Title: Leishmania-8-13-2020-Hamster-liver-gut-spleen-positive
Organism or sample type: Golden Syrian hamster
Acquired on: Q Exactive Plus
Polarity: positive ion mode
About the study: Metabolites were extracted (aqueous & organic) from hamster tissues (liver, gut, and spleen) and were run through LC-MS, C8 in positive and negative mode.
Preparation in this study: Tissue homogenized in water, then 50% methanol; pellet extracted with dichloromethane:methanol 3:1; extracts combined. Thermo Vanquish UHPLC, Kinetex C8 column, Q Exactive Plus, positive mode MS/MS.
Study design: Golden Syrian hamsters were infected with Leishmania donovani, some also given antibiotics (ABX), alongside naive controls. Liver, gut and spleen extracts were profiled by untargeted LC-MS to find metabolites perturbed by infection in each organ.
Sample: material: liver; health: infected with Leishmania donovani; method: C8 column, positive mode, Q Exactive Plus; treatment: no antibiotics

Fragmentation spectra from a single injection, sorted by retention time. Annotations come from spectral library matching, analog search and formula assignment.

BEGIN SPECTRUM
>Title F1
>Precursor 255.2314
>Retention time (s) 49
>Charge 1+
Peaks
{55.0550, 26} = C4H7+
{57.0706, 37} = C4H9+
{69.0704, 39} = C5H9+
{71.0861, 20} = C5H11+
{81.0704, 23} = C6H9+
{83.0860, 23} = C6H11+
{85.0288, 100} = C4H5O2+
{93.0704, 16} = C7H9+
{95.0861, 20} = C7H11+
{97.1017, 24} = C7H13+
{112.0396, 20}
{196.0604, 22}
{219.2103, 22} = C16H27+
{237.2215, 18} = C16H29O+
END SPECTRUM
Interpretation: The ion is best explained as C16H31O2+.

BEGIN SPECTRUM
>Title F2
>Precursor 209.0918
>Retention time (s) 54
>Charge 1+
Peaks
{74.0242, 22} = C2H4NO2+
{84.0813, 6}
{94.0655, 100} = C6H8N+ from *c1ccccc1N
{99.0079, 12} = C4H3O3+
{104.0499, 6} = C7H6N+
{118.0652, 30} = C8H8N+
{120.0444, 31} = C7H6NO+ from *C(=O)c1ccccc1N
{132.0442, 12} = C8H6NO+
{136.0757, 41} = C8H10NO+ from *CC(=O)c1ccccc1N
{146.0599, 78} = C9H8NO+
{150.0549, 23} = C8H8NO2+
{163.0865, 9} = C9H11N2O+
{174.0549, 30} = C10H8NO2+
{192.0654, 60} = C10H10NO3+
END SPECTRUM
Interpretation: C10H12N2O3, seen as [M+H]+. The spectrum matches Kynurenine, Nc1ccccc1C(=O)CC(N)C(=O)O (MSI level 2).

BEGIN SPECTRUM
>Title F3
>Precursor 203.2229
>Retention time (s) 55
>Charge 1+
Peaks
{55.0549, 2}
{56.9655, 2}
{58.0658, 11} = C3H8N+
{72.0813, 7} = C4H10N+
{84.0812, 26} = C5H10N+
{86.0969, 11}
{112.1123, 100}
{129.1387, 90} = C7H17N2+ from *CCCCNCCCN
{133.9649, 2}
{148.9772, 2}
{179.9906, 2}
{203.2230, 21} = C10H27N4+ (precursor)
END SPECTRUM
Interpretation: Level 2: Spermine | C10H26N4 | [M+H]+ | NCCCNCCCCNCCCN

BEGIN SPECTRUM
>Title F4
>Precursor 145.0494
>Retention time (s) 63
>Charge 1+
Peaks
{53.0393, 6} = C4H5+
{55.0186, 5} = C3H3O+
{57.0342, 4}
{59.9412, 3}
{71.0497, 29} = C4H7O+
{81.0340, 8} = C5H5O+
{85.0287, 5} = C4H5O2+
{99.0444, 100} = C5H7O2+
{121.9661, 7}
{122.0193, 8}
{127.0390, 22} = C6H7O3+
{145.0495, 16} = C6H9O4+ (precursor)
END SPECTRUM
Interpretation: Ion formula C6H9O4+; adduct and structure open.

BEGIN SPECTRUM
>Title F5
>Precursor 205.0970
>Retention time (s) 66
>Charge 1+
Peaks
{55.9351, 3}
{60.0451, 6}
{72.0813, 3}
{118.0653, 28} = C8H8N+
{128.9509, 2}
{132.0807, 8} = C9H10N+
{142.0649, 4} = C10H8N+
{143.0731, 4}
{144.0807, 17} = C10H10N+
{146.0600, 78} = C9H8NO+
{159.0916, 9} = C10H11N2+
{170.0600, 6} = C11H8NO+
{188.0705, 100} = C11H10NO2+
{205.0991, 4} = C11H13N2O2+ (precursor)
END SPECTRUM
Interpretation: C11H12N2O2, seen as [M+H]+. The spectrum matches Tryptophan, OC(=O)C(N)Cc1c[nH]c2ccccc12 (MSI level 2). Ambiguous: O=C(O)CNCc1c[nH]c2ccccc12 fits too.
